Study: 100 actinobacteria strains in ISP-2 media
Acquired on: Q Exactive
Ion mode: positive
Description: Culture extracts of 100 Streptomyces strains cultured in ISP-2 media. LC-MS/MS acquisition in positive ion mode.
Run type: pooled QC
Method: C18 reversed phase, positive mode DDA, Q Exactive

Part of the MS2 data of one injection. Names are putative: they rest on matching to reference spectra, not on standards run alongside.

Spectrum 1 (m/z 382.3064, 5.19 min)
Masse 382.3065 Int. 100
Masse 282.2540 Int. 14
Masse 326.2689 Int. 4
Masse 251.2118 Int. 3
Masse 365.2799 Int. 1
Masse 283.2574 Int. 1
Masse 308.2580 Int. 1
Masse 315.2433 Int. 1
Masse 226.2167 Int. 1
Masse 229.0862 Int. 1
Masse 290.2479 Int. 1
C21H40N3O3+; most likely C21H39N3O3 as [M+H]+. No structure assigned. Confidence 0.87.
Peak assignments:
382.3065 = C21H40N3O3+ (precursor)
365.2799 = C21H37N2O3+ loss of NH3
326.2689 = C19H36NO3+ loss of C2H4N2
315.2433 = C20H31N2O+ loss of CH9NO2
308.2580 = C19H34NO2+ loss of C2H6N2O
290.2479 = C19H32NO+ loss of C2H8N2O2
282.2540 = C16H32N3O+ loss of C5H8O2
251.2118 = C15H27N2O+ loss of C6H13NO2
226.2167 = C14H28NO+ loss of C7H12N2O2

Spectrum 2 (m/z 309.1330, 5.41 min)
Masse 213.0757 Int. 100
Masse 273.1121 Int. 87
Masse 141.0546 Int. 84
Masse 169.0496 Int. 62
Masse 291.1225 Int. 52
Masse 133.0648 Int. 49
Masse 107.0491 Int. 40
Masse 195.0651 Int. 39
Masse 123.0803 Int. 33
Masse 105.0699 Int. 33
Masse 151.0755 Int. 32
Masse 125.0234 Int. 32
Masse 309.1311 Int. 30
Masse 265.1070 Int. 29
Best ion formula, uncertain: C16H21O6+. Confidence 0.64.
Peak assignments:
309.1311 = C16H21O6+ (precursor)
291.1225 = C16H19O5+ loss of H2O
273.1121 = C16H17O4+ loss of 2 H2O
265.1070 = C14H17O5+ loss of C2H4O
213.0757 = C10H13O5+ loss of C6H8O
195.0651 = C10H11O4+ loss of C6H10O2
169.0496 = C8H9O4+ loss of C8H12O2
151.0755 = C9H11O2+ loss of C7H10O4
141.0546 = C7H9O3+ loss of C9H12O3
133.0648 = C9H9O+ loss of C7H12O5
125.0234 = C6H5O3+ loss of C10H16O3
123.0803 = C8H11O+ loss of C8H10O5
107.0491 = C7H7O+
105.0699 = C8H9+

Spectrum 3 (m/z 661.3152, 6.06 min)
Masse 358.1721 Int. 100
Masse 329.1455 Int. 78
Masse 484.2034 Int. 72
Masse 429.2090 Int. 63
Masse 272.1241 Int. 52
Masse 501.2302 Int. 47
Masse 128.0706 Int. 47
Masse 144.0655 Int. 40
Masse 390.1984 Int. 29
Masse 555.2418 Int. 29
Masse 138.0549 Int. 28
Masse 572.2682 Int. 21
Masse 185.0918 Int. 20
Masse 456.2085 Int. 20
C26H45N8O12+; most likely C26H44N8O12 as [M+H]+. No structure assigned. Likely class: Carboxylic acids and derivatives. Confidence 0.94.
Peak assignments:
572.2682 = C23H38N7O10+ loss of C3H7NO2
555.2418 = C23H35N6O10+ loss of C3H10N2O2
501.2302 = C20H33N6O9+ loss of C6H12N2O3
484.2034 = C20H30N5O9+ loss of C6H15N3O3
329.1455 = C13H21N4O6+
272.1241 = C11H18N3O5+
185.0918 = C8H13N2O3+
144.0655 = C6H10NO3+
138.0549 = C7H8NO2+
128.0706 = C6H10NO2+

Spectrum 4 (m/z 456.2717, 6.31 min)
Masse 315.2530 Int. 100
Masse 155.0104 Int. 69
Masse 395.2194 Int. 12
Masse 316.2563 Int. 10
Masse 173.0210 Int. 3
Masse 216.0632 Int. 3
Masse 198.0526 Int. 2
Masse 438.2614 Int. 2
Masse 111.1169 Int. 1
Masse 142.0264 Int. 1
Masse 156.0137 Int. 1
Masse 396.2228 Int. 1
Composition C20H43NO8P+; not identified further. Likely class: Glycerophospholipids. Confidence 1.00.
Peak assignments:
395.2194 = C18H36O7P+ loss of C2H7NO
315.2530 = C18H35O4+ loss of C2H8NO4P
155.0104 = C3H8O5P+

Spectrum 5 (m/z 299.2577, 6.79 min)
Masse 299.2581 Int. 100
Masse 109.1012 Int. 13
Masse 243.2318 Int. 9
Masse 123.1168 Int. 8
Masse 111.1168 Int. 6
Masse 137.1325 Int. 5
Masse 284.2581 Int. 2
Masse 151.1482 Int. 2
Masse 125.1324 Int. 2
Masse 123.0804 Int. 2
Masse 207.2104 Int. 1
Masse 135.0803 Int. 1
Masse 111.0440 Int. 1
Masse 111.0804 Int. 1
Composition C18H35O3+; not identified further. Confidence 0.98.
Peak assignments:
299.2581 = C18H35O3+ (precursor)
243.2318 = C15H31O2+ loss of C3H4O
207.2104 = C15H27+ loss of C3H8O3
151.1482 = C11H19+ loss of C7H16O3
137.1325 = C10H17+ loss of C8H18O3
135.0803 = C9H11O+ loss of C9H24O2
125.1324 = C9H17+ loss of C9H18O3
123.1168 = C9H15+ loss of C9H20O3
123.0804 = C8H11O+ loss of C10H24O2
111.1168 = C8H15+ loss of C10H20O3
111.0804 = C7H11O+ loss of C11H24O2
111.0440 = C6H7O2+ loss of C12H28O
109.1012 = C8H13+ loss of C10H22O3

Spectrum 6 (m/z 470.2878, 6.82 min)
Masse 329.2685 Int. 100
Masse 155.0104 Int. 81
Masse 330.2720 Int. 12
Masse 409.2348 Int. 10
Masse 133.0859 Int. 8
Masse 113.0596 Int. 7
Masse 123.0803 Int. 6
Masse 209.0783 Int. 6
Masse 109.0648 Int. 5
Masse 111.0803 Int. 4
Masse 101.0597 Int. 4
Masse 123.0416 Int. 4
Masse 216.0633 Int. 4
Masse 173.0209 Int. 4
Composition C21H45NO8P+; not identified further. Likely class: Glycerophospholipids. Confidence 1.00.
Peak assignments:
409.2348 = C19H38O7P+ loss of C2H7NO
329.2685 = C19H37O4+ loss of C2H8NO4P
155.0104 = C3H8O5P+
133.0859 = C6H13O3+
123.0803 = C8H11O+
113.0596 = C6H9O2+
111.0803 = C7H11O+
109.0648 = C7H9O+
101.0597 = C5H9O2+

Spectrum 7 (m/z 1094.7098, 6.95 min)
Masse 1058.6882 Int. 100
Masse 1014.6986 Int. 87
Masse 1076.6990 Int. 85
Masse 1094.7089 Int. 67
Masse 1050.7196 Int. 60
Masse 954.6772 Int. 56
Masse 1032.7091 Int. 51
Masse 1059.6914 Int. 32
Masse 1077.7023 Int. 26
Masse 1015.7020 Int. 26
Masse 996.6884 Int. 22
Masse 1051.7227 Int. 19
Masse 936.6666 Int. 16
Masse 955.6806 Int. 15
C58H100N3O16+; most likely C58H99N3O16 as [M+H]+. No structure assigned. Confidence 0.92.
Peak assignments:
1094.7089 = C58H100N3O16+ (precursor)
1076.6990 = C58H98N3O15+ loss of H2O
1058.6882 = C58H96N3O14+ loss of 2 H2O
1050.7196 = C57H100N3O14+ loss of CO2
1032.7091 = C57H98N3O13+ loss of CH2O3
1014.6986 = C57H96N3O12+ loss of CH4O4
996.6884 = C57H94N3O11+ loss of CH6O5
954.6772 = C55H92N3O10+ loss of C3H8O6
936.6666 = C55H90N3O9+ loss of C3H10O7

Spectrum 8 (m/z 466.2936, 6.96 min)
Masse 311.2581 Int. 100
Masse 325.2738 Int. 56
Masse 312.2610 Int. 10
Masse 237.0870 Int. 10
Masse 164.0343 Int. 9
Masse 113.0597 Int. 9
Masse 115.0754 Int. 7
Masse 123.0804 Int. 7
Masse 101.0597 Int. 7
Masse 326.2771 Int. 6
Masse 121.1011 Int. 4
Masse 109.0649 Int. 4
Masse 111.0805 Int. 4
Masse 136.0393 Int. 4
Fragments are those of a lysophosphatidylethanolamine. Mass fits LPE 17:1, C22H44NO7P, as [M+H]+. The chain is known only by its carbons and double bonds.
Peak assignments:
325.2738 = C20H37O3+ loss of C2H8NO4P
311.2581 = C19H35O3+ loss of C3H10NO4P
164.0343 = C8H6NO3+
123.0804 = C8H11O+
121.1011 = C9H13+
115.0754 = C6H11O2+
113.0597 = C6H9O2+
111.0805 = C7H11O+
109.0649 = C7H9O+
101.0597 = C5H9O2+

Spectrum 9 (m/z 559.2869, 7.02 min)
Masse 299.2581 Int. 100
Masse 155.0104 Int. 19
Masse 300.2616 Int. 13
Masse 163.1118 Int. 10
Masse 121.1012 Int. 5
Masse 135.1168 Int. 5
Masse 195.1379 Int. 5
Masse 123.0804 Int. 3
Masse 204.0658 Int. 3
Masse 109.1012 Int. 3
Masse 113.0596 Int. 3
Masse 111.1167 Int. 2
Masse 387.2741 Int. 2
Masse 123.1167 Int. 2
Composition C24H48O12P+; not identified further. Likely class: Glycerophospholipids. Confidence 0.99.
Peak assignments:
299.2581 = C18H35O3+
195.1379 = C12H19O2+
163.1118 = C11H15O+
155.0104 = C3H8O5P+
135.1168 = C10H15+
121.1012 = C9H13+

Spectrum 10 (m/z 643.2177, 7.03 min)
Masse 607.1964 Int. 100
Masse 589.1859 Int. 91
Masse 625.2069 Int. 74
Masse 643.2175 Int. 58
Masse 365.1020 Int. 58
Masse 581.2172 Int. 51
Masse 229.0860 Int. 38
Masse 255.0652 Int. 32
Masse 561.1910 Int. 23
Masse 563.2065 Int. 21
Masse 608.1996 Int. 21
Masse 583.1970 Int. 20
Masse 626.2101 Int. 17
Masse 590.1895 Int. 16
C36H35O11+; most likely C36H34O11 as [M+H]+. No structure assigned. Confidence 0.96.
Peak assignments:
643.2175 = C36H35O11+ (precursor)
625.2069 = C36H33O10+ loss of H2O
607.1964 = C36H31O9+ loss of 2 H2O
589.1859 = C36H29O8+ loss of 3 H2O
583.1970 = C34H31O9+ loss of C2H4O2
581.2172 = C35H33O8+ loss of CH2O3
563.2065 = C35H31O7+ loss of CH4O4
561.1910 = C35H29O7+ loss of CH6O4
365.1020 = C21H17O6+
255.0652 = C15H11O4+
229.0860 = C14H13O3+

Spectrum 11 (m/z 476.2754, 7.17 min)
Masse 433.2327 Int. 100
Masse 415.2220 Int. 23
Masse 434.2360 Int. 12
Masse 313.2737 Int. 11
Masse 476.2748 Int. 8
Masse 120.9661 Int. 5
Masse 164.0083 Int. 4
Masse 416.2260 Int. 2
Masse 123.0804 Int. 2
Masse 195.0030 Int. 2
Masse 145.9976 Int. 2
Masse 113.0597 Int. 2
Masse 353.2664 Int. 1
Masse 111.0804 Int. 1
[M+Na]+ of LPE 16:0, C21H44NO7P; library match, given at the level the spectrum supports. Branching and the place of the chain on the backbone are not determined. (lysophosphatidylethanolamine).
Peak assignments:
476.2748 = C21H44NNaO7P+ (precursor)
433.2327 = C19H39NaO7P+ loss of C2H5N
415.2220 = C19H37NaO6P+ loss of C2H7NO
353.2664 = C19H38NaO4+ loss of C2H6NO3P
313.2737 = C19H37O3+ loss of C2H7NNaO4P
195.0030 = C3H9NaO6P+
164.0083 = C2H8NNaO4P+
145.9976 = C2H6NNaO3P+

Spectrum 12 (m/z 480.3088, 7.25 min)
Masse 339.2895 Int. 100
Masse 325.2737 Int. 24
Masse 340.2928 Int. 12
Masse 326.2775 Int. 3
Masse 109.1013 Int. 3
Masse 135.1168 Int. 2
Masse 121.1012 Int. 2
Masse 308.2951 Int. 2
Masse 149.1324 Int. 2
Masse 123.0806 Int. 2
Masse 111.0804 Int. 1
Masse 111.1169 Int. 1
LPE 18:1, C23H46NO7P, [M+H]+; lysophosphatidylethanolamine by its class-specific fragments.
Peak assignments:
339.2895 = C21H39O3+ loss of C2H8NO4P
325.2737 = C20H37O3+ loss of C3H10NO4P

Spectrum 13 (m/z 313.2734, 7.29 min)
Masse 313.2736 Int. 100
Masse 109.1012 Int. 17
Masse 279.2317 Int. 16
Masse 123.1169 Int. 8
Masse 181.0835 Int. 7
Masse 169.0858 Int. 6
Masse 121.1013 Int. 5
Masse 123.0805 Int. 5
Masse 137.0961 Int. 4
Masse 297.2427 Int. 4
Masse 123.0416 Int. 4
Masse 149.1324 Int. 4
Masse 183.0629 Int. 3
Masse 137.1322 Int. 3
Composition C19H37O3+; not identified further. Confidence 0.92.
Peak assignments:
313.2736 = C19H37O3+ (precursor)
297.2427 = C18H33O3+ loss of CH4
279.2317 = C18H31O2+ loss of CH6O
149.1324 = C11H17+ loss of C8H20O3
137.1322 = C10H17+ loss of C9H20O3
137.0961 = C9H13O+ loss of C10H24O2
123.1169 = C9H15+ loss of C10H22O3
123.0805 = C8H11O+ loss of C11H26O2
121.1013 = C9H13+ loss of C10H24O3
109.1012 = C8H13+

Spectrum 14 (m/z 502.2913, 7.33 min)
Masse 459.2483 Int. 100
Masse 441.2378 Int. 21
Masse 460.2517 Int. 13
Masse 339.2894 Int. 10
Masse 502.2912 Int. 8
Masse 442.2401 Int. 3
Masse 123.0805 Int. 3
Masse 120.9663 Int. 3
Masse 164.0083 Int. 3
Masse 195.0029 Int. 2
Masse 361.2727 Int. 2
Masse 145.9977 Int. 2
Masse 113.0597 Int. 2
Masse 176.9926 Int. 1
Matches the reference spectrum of LPE 18:1: C23H46NO7P, ion [M+Na]+. Compound class: lysophosphatidylethanolamine.
Peak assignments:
502.2912 = C23H46NNaO7P+ (precursor)
459.2483 = C21H41NaO7P+ loss of C2H5N
441.2378 = C21H39NaO6P+ loss of C2H7NO
339.2894 = C21H39O3+ loss of C2H7NNaO4P
195.0029 = C3H9NaO6P+
176.9926 = C3H7NaO5P+
164.0083 = C2H8NNaO4P+
145.9977 = C2H6NNaO3P+

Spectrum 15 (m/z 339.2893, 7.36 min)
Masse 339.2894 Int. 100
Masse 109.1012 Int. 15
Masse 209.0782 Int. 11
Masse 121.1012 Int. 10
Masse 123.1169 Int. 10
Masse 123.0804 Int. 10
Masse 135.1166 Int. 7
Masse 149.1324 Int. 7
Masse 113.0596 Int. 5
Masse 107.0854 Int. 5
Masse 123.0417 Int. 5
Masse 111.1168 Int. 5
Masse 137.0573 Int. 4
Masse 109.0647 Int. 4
Composition C21H39O3+; not identified further. Confidence 1.00.
Peak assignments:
339.2894 = C21H39O3+ (precursor)
149.1324 = C11H17+ loss of C10H22O3
135.1166 = C10H15+
123.1169 = C9H15+
123.0804 = C8H11O+
121.1012 = C9H13+
113.0596 = C6H9O2+
111.1168 = C8H15+
109.1012 = C8H13+
109.0647 = C7H9O+
107.0854 = C8H11+

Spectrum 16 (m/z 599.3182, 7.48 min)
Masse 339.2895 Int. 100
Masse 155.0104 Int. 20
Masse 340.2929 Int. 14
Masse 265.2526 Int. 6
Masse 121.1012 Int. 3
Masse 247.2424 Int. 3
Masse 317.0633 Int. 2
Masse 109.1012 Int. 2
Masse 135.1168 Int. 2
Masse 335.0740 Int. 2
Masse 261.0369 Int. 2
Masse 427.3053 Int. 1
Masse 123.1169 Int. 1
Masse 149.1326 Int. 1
C27H52O12P+; most likely C27H51O12P as [M+H]+. No structure assigned. Likely class: Glycerophospholipids. Confidence 0.99.
Peak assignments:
339.2895 = C21H39O3+
265.2526 = C18H33O+
155.0104 = C3H8O5P+

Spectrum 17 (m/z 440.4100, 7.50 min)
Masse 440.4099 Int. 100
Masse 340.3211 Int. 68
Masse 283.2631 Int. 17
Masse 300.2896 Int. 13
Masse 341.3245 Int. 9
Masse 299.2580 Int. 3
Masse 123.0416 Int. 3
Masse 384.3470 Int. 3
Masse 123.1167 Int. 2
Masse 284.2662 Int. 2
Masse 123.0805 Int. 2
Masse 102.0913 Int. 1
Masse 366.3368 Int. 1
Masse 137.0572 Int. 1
C27H54NO3+; most likely C27H53NO3 as [M+H]+. No structure assigned. Likely class: Fatty Acyls. Confidence 0.96.
Peak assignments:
440.4099 = C27H54NO3+ (precursor)
340.3211 = C21H42NO2+ loss of C6H12O
300.2896 = C18H38NO2+ loss of C9H16O
299.2580 = C18H35O3+ loss of C9H19N
283.2631 = C18H35O2+ loss of C9H19NO
Structure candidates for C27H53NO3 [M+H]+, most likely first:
CCCCCCCCCCCCCCCC(=O)OCCN1C(C)(C)CC(O)CC1(C)C (in silico): 21%
none of these: 79%

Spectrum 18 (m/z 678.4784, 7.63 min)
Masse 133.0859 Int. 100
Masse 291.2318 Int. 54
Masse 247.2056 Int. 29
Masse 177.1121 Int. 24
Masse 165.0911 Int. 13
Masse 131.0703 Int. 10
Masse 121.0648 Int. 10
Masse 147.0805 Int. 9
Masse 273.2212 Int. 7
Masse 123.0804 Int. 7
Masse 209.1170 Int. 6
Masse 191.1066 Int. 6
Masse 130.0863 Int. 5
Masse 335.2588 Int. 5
Composition C35H68NO11+; not identified further. Likely class: Phenol ethers. Confidence 0.96.
Peak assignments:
335.2588 = C21H35O3+
291.2318 = C19H31O2+
273.2212 = C19H29O+
247.2056 = C17H27O+
209.1170 = C12H17O3+
191.1066 = C12H15O2+
177.1121 = C8H17O4+
165.0911 = C10H13O2+
147.0805 = C10H11O+
133.0859 = C6H13O3+
131.0703 = C6H11O3+
123.0804 = C8H11O+
121.0648 = C8H9O+

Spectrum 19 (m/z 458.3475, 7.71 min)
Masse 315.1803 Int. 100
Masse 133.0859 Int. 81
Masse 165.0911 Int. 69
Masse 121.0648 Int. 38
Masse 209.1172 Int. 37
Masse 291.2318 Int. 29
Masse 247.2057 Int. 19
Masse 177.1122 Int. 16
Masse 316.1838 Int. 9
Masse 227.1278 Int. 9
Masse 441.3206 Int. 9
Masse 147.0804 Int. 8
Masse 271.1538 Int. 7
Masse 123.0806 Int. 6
C25H48NO6+; most likely C25H44O6 as [M+NH4]+. No structure assigned. Likely class: Benzene and substituted derivatives. Confidence 0.98.
Peak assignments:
441.3206 = C25H45O6+ loss of NH3
315.1803 = C16H27O6+ loss of C9H21N
271.1538 = C14H23O5+ loss of C11H25NO
247.2057 = C17H27O+
227.1278 = C12H19O4+
209.1172 = C12H17O3+
165.0911 = C10H13O2+
147.0804 = C10H11O+
123.0806 = C8H11O+
121.0648 = C8H9O+
Structure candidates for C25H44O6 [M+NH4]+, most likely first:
CCCCCCC(C)(C)c1ccc(OCCOCCOCCOCCOCCO)cc1: 43%
CCCCCCCCCc1ccc(OCCOCCOCCOCCOCCO)cc1: 11%
CCCCCC(C)(CC)c1ccc(OCCOCCOCCOCCOCCO)cc1: 4%
CCC(C)CCC(CC)c1ccc(OCCOCCOCCOCCOCCO)cc1: 4%
none of these: 38%

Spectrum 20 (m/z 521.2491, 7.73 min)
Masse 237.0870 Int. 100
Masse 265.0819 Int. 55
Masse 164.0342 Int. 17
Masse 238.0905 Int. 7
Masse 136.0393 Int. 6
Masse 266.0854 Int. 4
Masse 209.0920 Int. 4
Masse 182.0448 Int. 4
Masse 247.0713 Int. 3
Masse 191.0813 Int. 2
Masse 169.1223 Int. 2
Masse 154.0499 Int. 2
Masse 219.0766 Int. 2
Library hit: Antimycin A3; C26H36N2O9; [M+H]+; CCCCC1C(=O)OC(C)C(NC(=O)c2cccc(NC=O)c2O)C(=O)OC(C)C1OC(=O)CC(C)C. (Benzenoids > Benzene and substituted derivatives).
Peak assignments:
265.0819 = C12H13N2O5+
247.0713 = C12H11N2O4+
237.0870 = C11H13N2O4+
219.0766 = C11H11N2O3+
209.0920 = C10H13N2O3+
191.0813 = C10H11N2O2+
164.0342 = C8H6NO3+ (*C(=O)c1cccc(NC=O)c1O)
136.0393 = C7H6NO2+ (*c1cccc(NC=O)c1O)
